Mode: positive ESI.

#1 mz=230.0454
strong (>30%): 111.044 [C6H7O2+] 166.047 [C6H9NNaO3+ loss of CH4OS] 230.045 [C7H13NNaO4S+ (precursor)]
medium (5-30%): 70.065 [C4H8N+] 83.049 [C5H7O+] 130.086 [C6H12NO2+ loss of CHNaO2S] 139.024 174.991 184.064 193.002
Result: Likely formula C7H13NO4S ([M+Na]+, ion C7H13NNaO4S+). Class: Carboxylic acids and derivatives. Estimated probability 0.93. Eluted at 20 s.
Ranked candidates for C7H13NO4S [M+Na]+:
  N-Acetylmethionine sulfoxide, CC(=O)NC(CCS(C)=O)C(=O)O (0.11)
  other (0.89)

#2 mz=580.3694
strong (>30%): 58.065 [C3H8N+] 114.055 [C5H8NO2+] 157.097 [C7H13N2O2+] 194.117 [C11H16NO2+] 439.291 [C22H39N4O5+] 467.285 [C23H39N4O6+] 580.369 [C29H50N5O7+ (precursor)]
medium (5-30%): 86.060 [C4H8NO+] 453.306 [C23H41N4O5+] 552.376
Result: Formula C29H49N5O7, ion [M+H]+. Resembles destruxin B2 (CC(C)CC1OC(=O)CCNC(=O)C(C)N(C)C(=O)C(C(C)C)N(C)C(=O)C(C(C)C)NC(=O)C2CCCN2C1=O) but not peak for peak; possibly an isomer. Eluted at 9 s.

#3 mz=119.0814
strong (>30%): 60.045 [C2H6NO+ loss of C2H5NO] 91.054
medium (5-30%): 92.049 119.085
weak (<5%): 58.065 59.073 65.039 72.081 92.057 97.028
Result: The ion is C4H11N2O2+. Estimated probability 1.00. Eluted at 24 s.

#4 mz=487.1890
strong (>30%): 487.189 [C19H32N2NaO11+ (precursor)]
medium (5-30%): 220.057 [C9H11NNaO4+] 293.110 [C12H18N2NaO5+] 387.173 [C15H28N2NaO8+]
weak (<5%): 95.034 [C2H7O4+] 225.120 [C9H18N2NaO3+] 292.104 325.137 [C13H22N2NaO6+] 469.180 [C19H30N2NaO10+ loss of H2O] 472.164 [C18H29N2NaO11+•]
Result: Likely formula C19H32N2O11 ([M+Na]+, ion C19H32N2NaO11+). Estimated probability 0.95. Eluted at 21 s.

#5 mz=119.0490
strong (>30%): 91.054 [C7H7+ loss of CO] 119.049 [C8H7O+ (precursor)]
medium (5-30%): 72.081 92.057
weak (<5%): 59.061 65.039 [C5H5+ loss of C3H2O] 72.044 74.060 79.029 117.070
Result: The ion is C8H7O+. Estimated probability 0.99. Eluted at 5 s.
Ranked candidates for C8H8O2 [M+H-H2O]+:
  Phenylacetic acid, O=C(O)Cc1ccccc1 (0.30)
  other (0.70)

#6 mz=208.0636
strong (>30%): 123.973 144.065 [C6H10NO3+ loss of CH4OS]
medium (5-30%): 56.050 [C3H6N+] 69.033 [C4H5O+] 98.060 [C5H8NO+] 129.054 [C6H9O3+ loss of CH5NOS] 166.053 [C5H12NO3S+ loss of C2H2O] 167.963 185.974
weak (<5%): 83.049 [C5H7O+]
Result: Likely formula C7H13NO4S ([M+H]+, ion C7H14NO4S+). Class: Carboxylic acids and derivatives. Estimated probability 0.96. Eluted at 22 s.
Ranked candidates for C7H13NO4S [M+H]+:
  N-Acetylmethionine sulfoxide, CC(=O)NC(CCS(C)=O)C(=O)O (0.46)
  other (0.54)

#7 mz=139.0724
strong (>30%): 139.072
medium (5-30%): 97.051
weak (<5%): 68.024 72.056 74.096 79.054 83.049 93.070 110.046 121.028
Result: The ion is C4H7N6+. May be an in-source fragment. Estimated probability 0.97. Eluted at 20 s.

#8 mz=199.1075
strong (>30%): 121.076 [C7H9N2+ loss of C2H6O3] 153.091 163.086 [C9H11N2O+ loss of 2 H2O] 181.097 [C9H13N2O2+ loss of H2O] 199.107 [C9H15N2O3+ (precursor)]
medium (5-30%): 125.023 [C6H5O3+ loss of C3H10N2] 135.091 [C8H11N2+ loss of CH2O2 + H2O] 142.050 [C6H8NO3+ loss of C3H7N] 151.072 181.084
Result: Likely formula C9H14N2O3 ([M+H]+, ion C9H15N2O3+). Estimated probability 0.92. Eluted at 30 s.
Ranked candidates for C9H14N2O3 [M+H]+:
  2-Methyl-3-(2',3',4'-trihydroxybutyl)pyrazine, Cc1nccnc1CC(O)C(O)CO (0.44)
  4-(6-methylpyrazin-2-yl)butane-1,2,3-triol, Cc1cncc(CC(O)C(O)CO)n1 (0.16)
  other (0.40)

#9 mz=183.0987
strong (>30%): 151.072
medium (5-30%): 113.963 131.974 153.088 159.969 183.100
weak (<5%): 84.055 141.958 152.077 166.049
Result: The ion is C6H11N6O+. May be an in-source fragment. Estimated probability 0.94. Eluted at 26 s.

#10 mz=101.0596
strong (>30%): 55.055 [C4H7+ loss of CH2O2] 59.049 [C3H7O+ loss of C2H2O] 83.049 [C5H7O+ loss of H2O] 101.060 [C5H9O2+ (precursor)]
medium (5-30%): 56.050 57.070 [C4H9+ loss of CO2] 59.061 60.045 74.060 83.085
Result: Likely formula C5H8O2 ([M+H]+, ion C5H9O2+). Estimated probability 0.93. Eluted at 8 s.
Ranked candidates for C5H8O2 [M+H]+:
  5-valerolactone, O=C1CCCCO1 (0.12)
  pent-2-enoic acid, CCC=CC(=O)O (0.11)
  4-ethyloxetan-2-one, CCC1CC(=O)O1 (0.03)
  Cyclobutanecarboxylic acid, O=C(O)C1CCC1 (0.03)
  other (0.71)

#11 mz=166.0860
strong (>30%): 120.081 [C8H10N+ loss of CH2O2]
medium (5-30%): 84.960 121.084 166.086 [C9H12NO2+ (precursor)]
weak (<5%): 102.970 103.054 [C8H7+ loss of CH5NO2] 107.049 [C7H7O+ loss of C2H5NO] 120.980 131.049 [C9H7O+ loss of H2O + NH3] 149.060 [C9H9O2+ loss of NH3]
Result: [M+H]+, C9H11NO2, NC(Cc1ccccc1)C(=O)O, Phenylalanine [level 2] No standard was run, so an isomer is possible. (Organic acids and derivatives > Carboxylic acids and derivatives). Eluted at 28 s.

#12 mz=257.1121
strong (>30%): 100.076 [C5H10NO+]
medium (5-30%): 60.045 [C2H6NO+] 89.060 [C4H9O2+] 112.039 [C5H6NO2+] 133.086 [C6H13O3+] 180.065 [C9H10NO3+ loss of C2H7NO2] 190.045 197.092 [C9H13N2O3+ loss of C2H4O2] 211.108 [C10H15N2O3+ loss of CH2O2] 239.103 [C11H15N2O4+ loss of H2O]
Result: Likely formula C11H16N2O5 ([M+H]+, ion C11H17N2O5+). Estimated probability 0.73. Eluted at 49 s.
Ranked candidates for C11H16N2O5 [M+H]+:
  CC(=O)NC(CC(=O)O)C(=O)N1CCCC1C=O (in silico) (0.10)
  other (0.90)

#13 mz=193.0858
strong (>30%): 107.960 161.059 [C10H9O2+ loss of CH4O]
medium (5-30%): 95.049 [C6H7O+ loss of C5H6O2] 105.070 [C8H9+ loss of C3H4O3] 108.961 133.065 [C9H9O+ loss of C2H4O2] 151.949 162.063 169.960 193.085 [C11H13O3+ (precursor)]
Result: The ion is C11H13O3+. Estimated probability 1.00. Eluted at 20 s.

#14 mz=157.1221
strong (>30%): 55.054 [C4H7+] 69.070 [C5H9+ loss of C4H8O2] 83.049 [C5H7O+ loss of C4H10O] 83.085 [C6H11+ loss of C3H6O2] 93.070 [C7H9+ loss of C2H8O2] 95.085 [C7H11+ loss of C2H6O2] 97.065 [C6H9O+ loss of C3H8O] 97.101 [C7H13+ loss of C2H4O2] 139.112 [C9H15O+ loss of H2O] 157.122 [C9H17O2+ (precursor)]
Result: Likely formula C9H16O2 ([M+H]+, ion C9H17O2+). Class: Lactones. Estimated probability 0.95. Eluted at 5 s.
Ranked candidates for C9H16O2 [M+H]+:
  Hept-trans-2-en-1-yl acetate, CCCCC=CCOC(C)=O (0.05)
  hex-2-en-1-yl propanoate, CCCC=CCOC(=O)CC (0.05)
  Delta-nonalactone, CCCCC1CCCC(=O)O1 (0.04)
  Allyl hexanoate, C=CCOC(=O)CCCCC (0.03)
  other (0.83)

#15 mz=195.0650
strong (>30%): 95.049 [C6H7O+] 97.028 [C5H5O2+ loss of C5H6O2] 123.044 [C7H7O2+ loss of C3H4O2] 125.023 [C6H5O3+ loss of C4H6O] 137.060 [C8H9O2+ loss of C2H2O2] 153.091 179.070
medium (5-30%): 57.034 [C3H5O+] 81.070 [C6H9+] 151.075 [C9H11O2+ loss of CO2]
Result: The ion is C10H11O4+. Another ion of the same compound would help confirm this. Estimated probability 0.90. Eluted at 5 s.

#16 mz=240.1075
strong (>30%): 85.028 [C4H5O2+] 109.028 [C6H5O2+] 127.039 [C6H7O3+] 187.060 [C8H11O5+ loss of 2 H2O + NH3] 205.070 [C8H13O6+ loss of H2O + NH3]
medium (5-30%): 60.045 69.033 [C4H5O+] 97.028 [C5H5O2+] 145.049 [C6H9O4+ loss of C2H9NO3] 198.112
Result: Likely formula C8H14O7 ([M+NH4]+, ion C8H18NO7+). Estimated probability 0.92. Eluted at 21 s.

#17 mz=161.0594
strong (>30%): 105.070 [C8H9+ loss of C2O2] 133.065 [C9H9O+ loss of CO] 144.065 161.059 [C10H9O2+ (precursor)]
medium (5-30%): 84.960 90.055 102.055 115.054 [C9H7+ loss of CH2O2] 126.055 138.034
Result: The ion is C10H9O2+. Estimated probability 1.00. Eluted at 19 s.

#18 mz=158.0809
strong (>30%): 70.065 [C4H8N+ loss of C3H4O3] 98.060 [C5H8NO+ loss of C2H4O2] 112.076 [C6H10NO+ loss of CH2O2] 115.086 116.070 [C5H10NO2+ loss of C2H2O] 125.002 140.070 [C7H10NO2+ loss of H2O] 158.081 [C7H12NO3+ (precursor)]
medium (5-30%): 97.065 [C6H9O+ loss of CH3NO2] 139.075
Result: Likely formula C7H11NO3 ([M+H]+, ion C7H12NO3+). Estimated probability 0.74. Eluted at 30 s.
Ranked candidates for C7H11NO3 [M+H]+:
  N-acetylproline, CC(=O)N1CCCC1C(=O)O (0.06)
  2-acetamidopent-2-enoic acid, CCC=C(NC(C)=O)C(=O)O (0.04)
  other (0.90)

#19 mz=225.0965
strong (>30%): 69.033 [C4H5O+] 83.049 [C5H7O+] 85.028 [C4H5O2+] 101.060 [C5H9O2+] 111.044 [C6H7O2+] 113.060 [C6H9O2+] 125.071 129.054 [C6H9O3+ loss of C2H8O4] 147.065 [C6H11O4+ loss of C2H6O3] 189.076 [C8H13O5+ loss of 2 H2O]
Result: Likely formula C8H16O7 ([M+H]+, ion C8H17O7+). Estimated probability 0.97. Eluted at 22 s.

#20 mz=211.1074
strong (>30%): 152.070 [C8H10NO2+ loss of C2H5NO] 211.108 [C10H15N2O3+ (precursor)]
medium (5-30%): 70.065 [C4H8N+] 95.049 [C6H7O+] 111.044 [C6H7O2+] 125.970 134.060 [C8H8NO+ loss of C2H7NO2] 140.070 [C7H10NO2+ loss of C3H5NO] 161.059 194.079
Result: Likely formula C10H14N2O3 ([M+H]+, ion C10H15N2O3+). Estimated probability 0.74. Eluted at 29 s.

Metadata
Organism or sample type: Alternaria
Instrument: Q Exactive
Sample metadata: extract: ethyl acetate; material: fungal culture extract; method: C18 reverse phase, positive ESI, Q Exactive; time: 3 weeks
Study: Chemical and Genetic Fungal Diversity
Accession: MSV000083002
